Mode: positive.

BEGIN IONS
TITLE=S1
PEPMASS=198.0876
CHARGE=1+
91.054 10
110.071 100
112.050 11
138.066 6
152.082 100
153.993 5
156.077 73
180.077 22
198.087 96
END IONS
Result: [M+H]+ of C8H11N3O3: N-Acetylhistidine, CC(=O)NC(Cc1cnc[nH]1)C(=O)O. Class: Carboxylic acids and derivatives. RT 134 s.
Peaks: 91.054 = C7H7+ (loss of CH5N3O3) | 110.071 = C5H8N3+ histidine immonium | 112.050 = C4H6N3O+ (loss of C4H6O2) | 138.066 = C6H8N3O+ (loss of C2H4O2) | 152.082 = C7H10N3O+ (loss of CH2O2) | 156.077 = C6H10N3O2+ (loss of C2H2O) | 180.077 = C8H10N3O2+ (loss of H2O) | 198.087 = precursor
Ranked candidates for C8H11N3O3 [M+H]+: N-Acetylhistidine, CC(=O)NC(Cc1cnc[nH]1)C(=O)O 93% | not listed 7%

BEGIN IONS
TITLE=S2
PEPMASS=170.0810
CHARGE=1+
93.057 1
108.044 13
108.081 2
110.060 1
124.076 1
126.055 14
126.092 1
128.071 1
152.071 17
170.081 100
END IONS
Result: Composition C8H12NO3+; not identified further. RT 134 s.
Peaks: 108.044 = C6H6NO+ (loss of C2H6O2) | 108.081 = C7H10N+ (loss of CH2O3) | 110.060 = C6H8NO+ (loss of C2H4O2) | 124.076 = C7H10NO+ (loss of CH2O2) | 126.055 = C6H8NO2+ (loss of C2H4O) | 126.092 = C7H12NO+ (loss of CO2) | 128.071 = C6H10NO2+ (loss of C2H2O) | 152.071 = C8H10NO2+ (loss of H2O) | 170.081 = precursor

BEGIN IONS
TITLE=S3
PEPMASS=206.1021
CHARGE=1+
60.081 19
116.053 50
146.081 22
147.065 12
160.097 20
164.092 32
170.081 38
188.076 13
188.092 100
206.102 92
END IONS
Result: Composition C8H16NO5+; not identified further. RT 135 s.
Peaks: 60.081 = C3H10N+ (loss of C5H6O5) | 146.081 = C6H12NO3+ (loss of C2H4O2) | 147.065 = C6H11O4+ (loss of C2H5NO) | 160.097 = C7H14NO3+ (loss of CH2O2) | 164.092 = C6H14NO4+ (loss of C2H2O) | 170.081 = C8H12NO3+ (loss of 2 H2O) | 188.092 = C8H14NO4+ (loss of H2O) | 206.102 = precursor
Ranked candidates: 1-Deoxy-N-acetylglucosamine, CC(=O)NC1COC(CO)C(O)C1O as [M+H]+ 25% | N-(1,3,4,5,6-pentahydroxyhexan-2-yl)acetamide, CC(=O)NC(CO)C(O)C(O)C(O)CO as [M+H-H2O]+ 10% | 2-(Acetylamino)-2,6-Dideoxy-Alpha-Galactopyranose, CC(=O)NC1C(O)OC(C)C(O)C1O as [M+H]+ 5% | not listed 60%

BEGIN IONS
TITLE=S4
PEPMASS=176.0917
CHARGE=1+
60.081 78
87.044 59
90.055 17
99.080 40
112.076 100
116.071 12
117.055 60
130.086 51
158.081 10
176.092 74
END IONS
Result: Ion C7H14NO4+, likely [M+H]+ of C7H13NO4; structure open. RT 136 s.
Peaks: 60.081 = C3H10N+ (loss of C4H4O4) | 87.044 = C4H7O2+ (loss of C3H7NO2) | 90.055 = C3H8NO2+ (loss of C4H6O2) | 99.080 = C6H11O+ (loss of CH3NO3) | 112.076 = C6H10NO+ (loss of CH2O2 + H2O) | 116.071 = C5H10NO2+ (loss of C2H4O2) | 117.055 = C5H9O3+ (loss of C2H5NO) | 130.086 = C6H12NO2+ (loss of CH2O2) | 158.081 = C7H12NO3+ (loss of H2O) | 176.092 = precursor
Ranked candidates for C7H13NO4 [M+H]+: CC(CC(=O)O)NC(C)C(=O)O 22% | 2-aminoheptanedioic acid, NC(CCCCC(=O)O)C(=O)O 5% | 4-(1-carboxyethylamino)butanoic acid, CC(NCCCC(=O)O)C(=O)O 4% | not listed 69%

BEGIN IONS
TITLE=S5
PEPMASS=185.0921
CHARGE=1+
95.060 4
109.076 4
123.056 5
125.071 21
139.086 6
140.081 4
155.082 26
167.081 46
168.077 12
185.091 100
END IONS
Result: Tentative composition C8H13N2O3+. Another ion of the same compound would help confirm this. RT 136 s.
Peaks: 95.060 = C5H7N2+ (loss of C3H6O3) | 109.076 = C6H9N2+ (loss of C2H4O3) | 123.056 = C6H7N2O+ (loss of C2H6O2) | 125.071 = C6H9N2O+ (loss of C2H4O2) | 139.086 = C7H11N2O+ (loss of CH2O2) | 155.082 = C7H11N2O2+ (loss of CH2O) | 167.081 = C8H11N2O2+ (loss of H2O) | 185.091 = precursor

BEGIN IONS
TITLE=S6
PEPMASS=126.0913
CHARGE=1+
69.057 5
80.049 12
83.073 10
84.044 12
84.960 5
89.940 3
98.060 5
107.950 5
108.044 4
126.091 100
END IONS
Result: Composition C7H12NO+; not identified further. RT 137 s.
Peaks: 80.049 = C5H6N+ (loss of C2H6O) | 84.044 = C4H6NO+ (loss of C3H6) | 98.060 = C5H8NO+ (loss of C2H4) | 126.091 = precursor

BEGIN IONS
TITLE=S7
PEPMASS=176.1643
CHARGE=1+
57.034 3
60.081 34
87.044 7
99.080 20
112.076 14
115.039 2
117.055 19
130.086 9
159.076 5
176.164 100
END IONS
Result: Composition C9H22NO2+; not identified further. RT 138 s.
Peaks: 57.034 = C3H5O+ (loss of C6H17NO) | 60.081 = C3H10N+ (loss of C6H12O2) | 87.044 = C4H7O2+ (loss of C5H15N) | 99.080 = C6H11O+ (loss of C3H11NO) | 176.164 = precursor
Ranked candidates for C9H22NO2 [M]+: CCC(O)CC(O)C[N+](C)(C)C (in silico) 7% | CCCC(O)C(O)C[N+](C)(C)C (in silico) 3% | not listed 90%

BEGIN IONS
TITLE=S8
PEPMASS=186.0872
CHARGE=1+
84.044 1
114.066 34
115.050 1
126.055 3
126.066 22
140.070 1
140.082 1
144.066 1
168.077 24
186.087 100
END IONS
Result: Ion C7H12N3O3+, likely [M+H]+ of C7H11N3O3; structure open. RT 140 s.
Peaks: 114.066 = C4H8N3O+ (loss of C3H4O2) | 126.055 = C6H8NO2+ (loss of CH4N2O) | 126.066 = C5H8N3O+ (loss of C2H4O2) | 140.082 = C6H10N3O+ (loss of CH2O2) | 168.077 = C7H10N3O2+ (loss of H2O) | 186.087 = precursor
Ranked candidates for C7H11N3O3 [M+H]+: CN1CC(=O)NC1=NCCC(=O)O 9% | 3-(2-amino-6-oxo-4,5-dihydropyrimidin-3-yl)propanoic acid, NC1=NC(=O)CCN1CCC(=O)O 5% | not listed 86%

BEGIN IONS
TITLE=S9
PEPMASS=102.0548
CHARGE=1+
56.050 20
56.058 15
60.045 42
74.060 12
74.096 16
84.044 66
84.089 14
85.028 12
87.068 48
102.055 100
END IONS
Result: Composition C4H8NO2+; not identified further. RT 140 s.
Peaks: 56.050 = C3H6N+ (loss of CH2O2) | 60.045 = C2H6NO+ (loss of C2H2O) | 74.060 = C3H8NO+ (loss of CO) | 84.044 = C4H6NO+ (loss of H2O) | 85.028 = C4H5O2+ (loss of NH3) | 102.055 = precursor

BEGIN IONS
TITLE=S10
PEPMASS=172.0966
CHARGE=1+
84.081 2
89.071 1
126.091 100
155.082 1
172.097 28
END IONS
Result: Ion C8H14NO3+, likely [M+H]+ of C8H13NO3; structure open. Class: Carboxylic acids and derivatives. RT 141 s.
Peaks: 126.091 = C7H12NO+ (loss of CH2O2) | 172.097 = precursor
Ranked candidates for C8H13NO3 [M+H]+: Levetiracetam acid, CCC(C(=O)O)N1CCCC1=O 20% | not listed 80%

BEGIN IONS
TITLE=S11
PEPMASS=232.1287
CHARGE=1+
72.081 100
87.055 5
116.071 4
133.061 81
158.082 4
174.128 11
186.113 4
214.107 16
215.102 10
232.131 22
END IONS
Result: Ion C9H18N3O4+, likely [M+H]+ of C9H17N3O4; structure open. Class: Carboxylic acids and derivatives. RT 142 s.
Peaks: 72.081 = C4H10N+ (loss of C5H8N2O4) | 87.055 = C3H7N2O+ (loss of C6H11NO3) | 133.061 = C4H9N2O3+ (loss of C5H9NO) | 158.082 = C7H12NO3+ (loss of C2H6N2O) | 215.102 = C9H15N2O4+ (loss of NH3) | 232.131 = precursor
Ranked candidates for C9H17N3O4 [M+H]+: H-Val-Asn-OH, CC(C)C(N)C(=O)NC(CC(N)=O)C(=O)O 48% | not listed 52%

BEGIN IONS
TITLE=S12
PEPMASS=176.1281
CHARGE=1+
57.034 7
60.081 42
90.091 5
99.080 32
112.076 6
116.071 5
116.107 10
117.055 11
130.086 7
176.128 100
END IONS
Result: Composition C8H18NO3+; not identified further. RT 142 s.
Peaks: 57.034 = C3H5O+ (loss of C5H13NO2) | 60.081 = C3H10N+ (loss of C5H8O3) | 90.091 = C4H12NO+ (loss of C4H6O2) | 99.080 = C6H11O+ (loss of C2H7NO2) | 112.076 = C6H10NO+ (loss of C2H8O2) | 116.071 = C5H10NO2+ (loss of C3H8O) | 116.107 = C6H14NO+ (loss of C2H4O2) | 117.055 = C5H9O3+ (loss of C3H9N) | 130.086 = C6H12NO2+ (loss of C2H6O) | 176.128 = precursor
Ranked candidates for C8H18NO3 [M]+: (3-acetyloxy-2-hydroxypropyl)-trimethylazanium, CC(=O)OCC(O)C[N+](C)(C)C 9% | CC(=O)OC(CO)C[N+](C)(C)C (in silico) 3% | not listed 88%

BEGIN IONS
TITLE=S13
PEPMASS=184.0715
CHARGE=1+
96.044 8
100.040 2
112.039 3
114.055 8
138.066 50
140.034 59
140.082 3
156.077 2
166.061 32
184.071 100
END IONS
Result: Ion C7H10N3O3+, likely [M+H]+ of C7H9N3O3; structure open. RT 142 s.
Peaks: 96.044 = C5H6NO+ (loss of C2H4N2O2) | 112.039 = C5H6NO2+ (loss of C2H4N2O) | 114.055 = C5H8NO2+ (loss of C2H2N2O) | 138.066 = C6H8N3O+ (loss of CH2O2) | 140.034 = C6H6NO3+ (loss of CH4N2) | 140.082 = C6H10N3O+ (loss of CO2) | 156.077 = C6H10N3O2+ (loss of CO) | 166.061 = C7H8N3O2+ (loss of H2O) | 184.071 = precursor

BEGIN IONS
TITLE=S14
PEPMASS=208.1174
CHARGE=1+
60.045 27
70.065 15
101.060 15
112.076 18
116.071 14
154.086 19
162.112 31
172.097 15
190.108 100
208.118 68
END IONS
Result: Ion C8H18NO5+, likely [M+H]+ of C8H17NO5; structure open. RT 144 s.
Peaks: 60.045 = C2H6NO+ (loss of C6H12O4) | 70.065 = C4H8N+ (loss of C4H10O5) | 101.060 = C5H9O2+ (loss of C3H9NO3) | 112.076 = C6H10NO+ (loss of C2H8O4) | 116.071 = C5H10NO2+ (loss of C3H8O3) | 154.086 = C8H12NO2+ (loss of 3 H2O) | 162.112 = C7H16NO3+ (loss of CH2O2) | 172.097 = C8H14NO3+ (loss of 2 H2O) | 190.108 = C8H16NO4+ (loss of H2O) | 208.118 = precursor

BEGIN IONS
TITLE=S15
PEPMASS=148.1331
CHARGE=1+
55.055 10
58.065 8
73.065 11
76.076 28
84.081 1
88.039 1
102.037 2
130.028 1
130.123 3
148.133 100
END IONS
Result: Composition C7H18NO2+; not identified further. RT 144 s.
Peaks: 55.055 = C4H7+ (loss of C3H11NO2) | 58.065 = C3H8N+ (loss of C4H10O2) | 73.065 = C4H9O+ (loss of C3H9NO) | 76.076 = C3H10NO+ (loss of C4H8O) | 130.123 = C7H16NO+ (loss of H2O) | 148.133 = precursor

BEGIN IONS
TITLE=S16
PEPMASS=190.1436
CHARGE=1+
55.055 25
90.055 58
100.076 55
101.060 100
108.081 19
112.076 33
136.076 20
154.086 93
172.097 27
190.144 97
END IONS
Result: Composition C9H20NO3+; not identified further. RT 144 s.
Peaks: 55.055 = C4H7+ (loss of C5H13NO3) | 90.055 = C3H8NO2+ (loss of C6H12O) | 100.076 = C5H10NO+ (loss of C4H10O2) | 101.060 = C5H9O2+ (loss of C4H11NO) | 108.081 = C7H10N+ (loss of C2H10O3) | 112.076 = C6H10NO+ (loss of C3H10O2) | 190.144 = precursor

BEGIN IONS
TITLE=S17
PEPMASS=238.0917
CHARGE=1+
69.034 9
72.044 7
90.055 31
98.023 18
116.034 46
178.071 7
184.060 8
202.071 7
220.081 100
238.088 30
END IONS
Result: Ion C8H16NO7+, likely [M+H]+ of C8H15NO7; structure open. Class: Carboxylic acids and derivatives. RT 145 s.
Peaks: 69.034 = C4H5O+ (loss of C4H11NO6) | 72.044 = C3H6NO+ (loss of C5H10O6) | 90.055 = C3H8NO2+ (loss of C5H8O5) | 98.023 = C4H4NO2+ (loss of C4H12O5) | 116.034 = C4H6NO3+ (loss of C4H10O4) | 178.071 = C6H12NO5+ (loss of C2H4O2) | 184.060 = C8H10NO4+ (loss of 3 H2O) | 202.071 = C8H12NO5+ (loss of 2 H2O) | 220.081 = C8H14NO6+ (loss of H2O)

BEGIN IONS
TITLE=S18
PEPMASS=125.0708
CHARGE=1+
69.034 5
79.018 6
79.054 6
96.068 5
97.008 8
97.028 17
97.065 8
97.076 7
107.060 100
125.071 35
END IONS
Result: Ion C6H9N2O+, likely [M+H]+ of C6H8N2O; structure open. RT 145 s.
Peaks: 69.034 = C4H5O+ (loss of C2H4N2) | 79.018 = C5H3O+ (loss of CH6N2) | 97.076 = C5H9N2+ (loss of CO) | 107.060 = C6H7N2+ (loss of H2O) | 125.071 = precursor
Ranked candidates for C6H8N2O [M+H]+: 2-pyrazin-2-ylethanol, OCCc1cnccn1 29% | 3-(1H-imidazol-5-yl)prop-2-en-1-ol, OCC=Cc1cnc[nH]1 8% | not listed 63%

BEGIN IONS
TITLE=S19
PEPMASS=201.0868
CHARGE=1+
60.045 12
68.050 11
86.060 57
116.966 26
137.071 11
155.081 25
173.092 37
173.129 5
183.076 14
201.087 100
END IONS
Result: Ion C8H13N2O4+, likely [M+H]+ of C8H12N2O4; structure open. Class: Carboxylic acids and derivatives. RT 147 s.
Peaks: 60.045 = C2H6NO+ (loss of C6H7NO3) | 68.050 = C4H6N+ (loss of C4H7NO4) | 86.060 = C4H8NO+ (loss of C4H5NO3) | 137.071 = C7H9N2O+ (loss of CH2O2 + H2O) | 155.081 = C7H11N2O2+ (loss of CH2O2) | 173.092 = C7H13N2O3+ (loss of CO) | 183.076 = C8H11N2O3+ (loss of H2O) | 201.087 = precursor
Ranked candidates for C8H12N2O4 [M+H]+: O=C1C(CO)N=C(O)C2CC(O)CN12 47% | O=C1NC(CO)C(=O)N2CCOCC12 5% | O=C1NC(CO)C(=O)N2CCC(O)C12 (in silico) 4% | not listed 44%

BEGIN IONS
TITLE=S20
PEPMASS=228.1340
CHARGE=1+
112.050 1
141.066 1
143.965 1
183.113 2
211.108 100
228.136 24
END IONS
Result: Ion C10H18N3O3+, likely [M+H]+ of C10H17N3O3; structure open. RT 147 s.
Peaks: 211.108 = C10H15N2O3+ (loss of NH3) | 228.136 = precursor

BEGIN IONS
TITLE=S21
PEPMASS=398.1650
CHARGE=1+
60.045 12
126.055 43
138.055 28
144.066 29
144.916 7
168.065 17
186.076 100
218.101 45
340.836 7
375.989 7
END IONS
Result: Ion C15H28NO11+, likely [M+H]+ of C15H27NO11; structure open. Class: Organooxygen compounds. RT 147 s.
Peaks: 60.045 = C2H6NO+ | 126.055 = C6H8NO2+ | 138.055 = C7H8NO2+ | 144.066 = C6H10NO3+ | 168.065 = C8H10NO3+ | 186.076 = C8H12NO4+ | 218.101 = C9H16NO5+ (loss of C6H12O6)
Ranked candidates for C15H27NO11 [M+H]+: COC1OC(CO)C(O)C(OC2OC(CO)C(O)C(O)C2O)C1NC(C)=O 14% | COC1C(O)C(CO)OC(OC2C(CO)OC(O)C(O)C2O)C1NC(C)=O 3% | not listed 83%

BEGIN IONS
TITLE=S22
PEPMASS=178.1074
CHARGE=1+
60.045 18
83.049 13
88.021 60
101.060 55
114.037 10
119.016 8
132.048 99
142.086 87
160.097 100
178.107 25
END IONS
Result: Ion C7H16NO4+, likely [M+H]+ of C7H15NO4; structure open. RT 150 s.
Peaks: 60.045 = C2H6NO+ (loss of C5H10O3) | 83.049 = C5H7O+ (loss of C2H9NO3) | 101.060 = C5H9O2+ (loss of C2H7NO2) | 142.086 = C7H12NO2+ (loss of 2 H2O) | 160.097 = C7H14NO3+ (loss of H2O) | 178.107 = precursor

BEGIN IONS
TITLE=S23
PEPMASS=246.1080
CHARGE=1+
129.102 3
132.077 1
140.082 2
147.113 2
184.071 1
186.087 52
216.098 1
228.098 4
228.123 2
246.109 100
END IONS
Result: Tentative composition C9H16N3O5+. RT 150 s.
Peaks: 129.102 = C6H13N2O+ (loss of C3H3NO4) | 140.082 = C6H10N3O+ (loss of C3H6O4) | 147.113 = C6H15N2O2+ (loss of C3HNO3) | 186.087 = C7H12N3O3+ (loss of C2H4O2) | 228.098 = C9H14N3O4+ (loss of H2O) | 246.109 = precursor

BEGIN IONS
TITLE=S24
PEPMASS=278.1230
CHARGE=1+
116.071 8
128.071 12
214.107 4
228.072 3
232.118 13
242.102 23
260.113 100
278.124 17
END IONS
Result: Ion C11H20NO7+, likely [M+H]+ of C11H19NO7; structure open. Class: Carboxylic acids and derivatives. RT 151 s.
Peaks: 116.071 = C5H10NO2+ (loss of C6H10O5) | 128.071 = C6H10NO2+ (loss of C5H10O5) | 214.107 = C10H16NO4+ (loss of CH2O2 + H2O) | 232.118 = C10H18NO5+ (loss of CH2O2) | 242.102 = C11H16NO5+ (loss of 2 H2O) | 260.113 = C11H18NO6+ (loss of H2O) | 278.124 = precursor
Ranked candidates for C11H19NO7 [M+H]+: N-(1-Deoxy-1-fructosyl)proline, O=C(O)C1CCCN1CC1(O)OC(CO)C(O)C1O 27% | O=C(O)C1CCCN1CC1(O)OCC(O)C(O)C1O 16% | O=C(OCC1OC(O)C(O)C(O)C1O)C1CCCN1 4% | O=CC(O)C(O)C(O)C(O)CN1CCCC1C(=O)O (in silico) 4% | not listed 49%

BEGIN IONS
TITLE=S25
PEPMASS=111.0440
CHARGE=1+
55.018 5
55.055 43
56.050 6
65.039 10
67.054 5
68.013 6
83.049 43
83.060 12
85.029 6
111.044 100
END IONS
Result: Composition C6H7O2+; not identified further. RT 151 s.
Peaks: 55.018 = C3H3O+ (loss of C3H4O) | 55.055 = C4H7+ (loss of C2O2) | 65.039 = C5H5+ (loss of CH2O2) | 67.054 = C5H7+ (loss of CO2) | 83.049 = C5H7O+ (loss of CO) | 85.029 = C4H5O2+ (loss of C2H2) | 111.044 = precursor
Ranked candidates for C6H6O2 [M+H]+: Resorcinol, Oc1cccc(O)c1 22% | Hydroquinone, Oc1ccc(O)cc1 5% | not listed 73%

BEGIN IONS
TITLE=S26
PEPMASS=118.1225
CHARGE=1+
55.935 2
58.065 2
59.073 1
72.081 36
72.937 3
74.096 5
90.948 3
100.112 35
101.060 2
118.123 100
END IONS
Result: Ion C6H16NO+, likely [M+H]+ of C6H15NO; structure open. RT 151 s.
Peaks: 58.065 = C3H8N+ (loss of C3H8O) | 72.081 = C4H10N+ (loss of C2H6O) | 74.096 = C4H12N+ (loss of C2H4O) | 100.112 = C6H14N+ (loss of H2O) | 118.123 = precursor
Ranked candidates for C6H15NO [M+H]+: N,N-Diethylethanolamine, CCN(CC)CCO 36% | 3-(ethylamino)butan-2-ol, CCNC(C)C(C)O 7% | not listed 57%

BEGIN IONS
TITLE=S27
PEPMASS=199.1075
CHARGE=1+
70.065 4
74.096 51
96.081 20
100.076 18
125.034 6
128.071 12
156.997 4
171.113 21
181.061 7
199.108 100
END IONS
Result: Composition C9H15N2O3+; not identified further. RT 152 s.
Peaks: 70.065 = C4H8N+ (loss of C5H7NO3) | 74.096 = C4H12N+ (loss of C5H3NO3) | 96.081 = C6H10N+ (loss of C3H5NO3) | 100.076 = C5H10NO+ (loss of C4H5NO2) | 125.034 = C5H5N2O2+ (loss of C4H10O) | 128.071 = C6H10NO2+ (loss of C3H5NO) | 171.113 = C8H15N2O2+ (loss of CO) | 199.108 = precursor

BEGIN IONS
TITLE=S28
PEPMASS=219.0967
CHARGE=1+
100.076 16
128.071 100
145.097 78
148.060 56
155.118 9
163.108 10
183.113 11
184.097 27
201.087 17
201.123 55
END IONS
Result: Ion C8H15N2O5+, likely [M+H]+ of C8H14N2O5; structure open. Class: Carboxylic acids and derivatives. RT 152 s.
Peaks: 100.076 = C5H10NO+ (loss of C3H5NO4) | 128.071 = C6H10NO2+ (loss of C2H5NO3) | 145.097 = C6H13N2O2+ (loss of C2H2O3) | 148.060 = C5H10NO4+ (loss of C3H5NO) | 163.108 = C6H15N2O3+ (loss of C2O2) | 201.087 = C8H13N2O4+ (loss of H2O)
Ranked candidates for C8H14N2O5 [M+H]+: Alanine glutamate, CC(N)C(=O)NC(CCC(=O)O)C(=O)O 44% | not listed 56%

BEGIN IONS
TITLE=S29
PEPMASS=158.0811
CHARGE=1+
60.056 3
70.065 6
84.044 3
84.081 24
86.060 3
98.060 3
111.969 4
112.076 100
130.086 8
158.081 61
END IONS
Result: Composition C7H12NO3+; not identified further. RT 153 s.
Peaks: 70.065 = C4H8N+ (loss of C3H4O3) | 84.081 = C5H10N+ (loss of C2H2O3) | 112.076 = C6H10NO+ (loss of CH2O2) | 130.086 = C6H12NO2+ (loss of CO) | 158.081 = precursor

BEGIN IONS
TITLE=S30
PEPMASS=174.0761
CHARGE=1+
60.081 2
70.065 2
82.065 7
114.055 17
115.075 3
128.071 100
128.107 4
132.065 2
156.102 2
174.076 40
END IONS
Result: Ion C7H12NO4+, likely [M+H]+ of C7H11NO4; structure open. Class: Carboxylic acids and derivatives. RT 155 s.
Peaks: 82.065 = C5H8N+ (loss of C2H4O4) | 114.055 = C5H8NO2+ (loss of C2H4O2) | 128.071 = C6H10NO2+ (loss of CH2O2) | 174.076 = precursor

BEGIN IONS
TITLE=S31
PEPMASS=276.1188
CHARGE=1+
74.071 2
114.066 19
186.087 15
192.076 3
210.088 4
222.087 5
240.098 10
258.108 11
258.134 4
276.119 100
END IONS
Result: Composition C10H18N3O6+; not identified further. RT 155 s.
Peaks: 114.066 = C4H8N3O+ (loss of C6H10O5) | 186.087 = C7H12N3O3+ (loss of C3H6O3) | 192.076 = C9H10N3O2+ (loss of CH8O4) | 210.088 = C9H12N3O3+ (loss of CH6O3) | 222.087 = C10H12N3O3+ (loss of 3 H2O) | 240.098 = C10H14N3O4+ (loss of 2 H2O) | 258.108 = C10H16N3O5+ (loss of H2O) | 276.119 = precursor

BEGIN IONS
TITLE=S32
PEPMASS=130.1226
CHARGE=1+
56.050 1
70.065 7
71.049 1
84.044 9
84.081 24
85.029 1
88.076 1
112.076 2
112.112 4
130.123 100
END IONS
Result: Ion C7H16NO+, likely [M+H]+ of C7H15NO; structure open. RT 155 s.
Peaks: 56.050 = C3H6N+ (loss of C4H10O) | 70.065 = C4H8N+ (loss of C3H8O) | 71.049 = C4H7O+ (loss of C3H9N) | 84.081 = C5H10N+ (loss of C2H6O) | 88.076 = C4H10NO+ (loss of C3H6) | 112.112 = C7H14N+ (loss of H2O) | 130.123 = precursor

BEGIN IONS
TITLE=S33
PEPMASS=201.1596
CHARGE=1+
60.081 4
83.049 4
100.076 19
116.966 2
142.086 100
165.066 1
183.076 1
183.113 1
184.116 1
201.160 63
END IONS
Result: Composition C10H21N2O2+; not identified further. RT 156 s.
Peaks: 100.076 = C5H10NO+ (loss of C5H11NO) | 142.086 = C7H12NO2+ (loss of C3H9N) | 201.160 = precursor
Ranked candidates for C10H21N2O2 [M]+: CC(=O)CC(C[N+](C)(C)C)NC(C)=O (in silico) 14% | CC(=O)NC(=O)CCCC[N+](C)(C)C (in silico) 5% | not listed 81%

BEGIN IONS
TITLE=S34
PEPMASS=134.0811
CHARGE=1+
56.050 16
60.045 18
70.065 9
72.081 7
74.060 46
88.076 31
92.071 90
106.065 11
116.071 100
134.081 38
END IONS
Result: Ion C5H12NO3+, likely [M+H]+ of C5H11NO3; structure open. Class: Carboxylic acids and derivatives. RT 157 s.
Peaks: 56.050 = C3H6N+ (loss of C2H6O3) | 60.045 = C2H6NO+ (loss of C3H6O2) | 70.065 = C4H8N+ (loss of CH2O2 + H2O) | 72.081 = C4H10N+ (loss of CH2O3) | 74.060 = C3H8NO+ (loss of C2H4O2) | 88.076 = C4H10NO+ (loss of CH2O2) | 92.071 = C3H10NO2+ (loss of C2H2O) | 116.071 = C5H10NO2+ (loss of H2O) | 134.081 = precursor
Ranked candidates for C5H11NO3 [M+H]+: N-(1,1-dihydroxypropan-2-yl)acetamide, CC(=O)NC(C)C(O)O 35% | N-(2,3-dihydroxypropyl)acetamide, CC(=O)NCC(O)CO 4% | not listed 61%

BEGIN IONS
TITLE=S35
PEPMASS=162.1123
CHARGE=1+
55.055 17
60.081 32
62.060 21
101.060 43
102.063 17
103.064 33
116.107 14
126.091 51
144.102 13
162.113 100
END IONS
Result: Composition C7H16NO3+; not identified further. RT 157 s.
Peaks: 55.055 = C4H7+ (loss of C3H9NO3) | 60.081 = C3H10N+ (loss of C4H6O3) | 62.060 = C2H8NO+ (loss of C5H8O2) | 101.060 = C5H9O2+ (loss of C2H7NO) | 116.107 = C6H14NO+ (loss of CH2O2) | 126.091 = C7H12NO+ (loss of 2 H2O) | 144.102 = C7H14NO2+ (loss of H2O) | 162.113 = precursor

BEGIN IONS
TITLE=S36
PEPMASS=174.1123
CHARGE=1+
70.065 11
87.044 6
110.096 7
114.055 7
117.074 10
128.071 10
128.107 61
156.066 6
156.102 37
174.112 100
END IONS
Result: Ion C8H16NO3+, likely [M+H]+ of C8H15NO3; structure open. Class: Carboxylic acids and derivatives. RT 158 s.
Peaks: 70.065 = C4H8N+ (loss of C4H8O3) | 87.044 = C4H7O2+ (loss of C4H9NO) | 110.096 = C7H12N+ (loss of CH2O2 + H2O) | 114.055 = C5H8NO2+ (loss of C3H8O) | 128.071 = C6H10NO2+ (loss of C2H6O) | 128.107 = C7H14NO+ (loss of CH2O2) | 156.102 = C8H14NO2+ (loss of H2O) | 174.112 = precursor

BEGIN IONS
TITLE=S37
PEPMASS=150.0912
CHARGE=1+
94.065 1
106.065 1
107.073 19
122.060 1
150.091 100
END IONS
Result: Composition C9H12NO+; not identified further. RT 159 s.
Peaks: 94.065 = C6H8N+ (loss of C3H4O) | 107.073 = C7H9N+• | 122.060 = C7H8NO+ (loss of C2H4) | 150.091 = precursor

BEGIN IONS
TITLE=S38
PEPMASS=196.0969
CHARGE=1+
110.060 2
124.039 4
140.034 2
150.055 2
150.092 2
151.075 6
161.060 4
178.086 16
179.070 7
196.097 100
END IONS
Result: Composition C10H14NO3+; not identified further. RT 160 s.
Peaks: 110.060 = C6H8NO+ (loss of C4H6O2) | 124.039 = C6H6NO2+ (loss of C4H8O) | 140.034 = C6H6NO3+ (loss of C4H8) | 150.055 = C8H8NO2+ (loss of C2H6O) | 150.092 = C9H12NO+ (loss of CH2O2) | 151.075 = C9H11O2+ (loss of CH3NO) | 161.060 = C10H9O2+ (loss of H2O + NH3) | 178.086 = C10H12NO2+ (loss of H2O) | 179.070 = C10H11O3+ (loss of NH3) | 196.097 = precursor

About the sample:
Organism or sample type: Homo sapiens
Sample metadata: method: LC-MS/MS positive, data-dependent MS2 setting IE1; material: stool; extract: lyophilized; treatment: omnivore diet
Data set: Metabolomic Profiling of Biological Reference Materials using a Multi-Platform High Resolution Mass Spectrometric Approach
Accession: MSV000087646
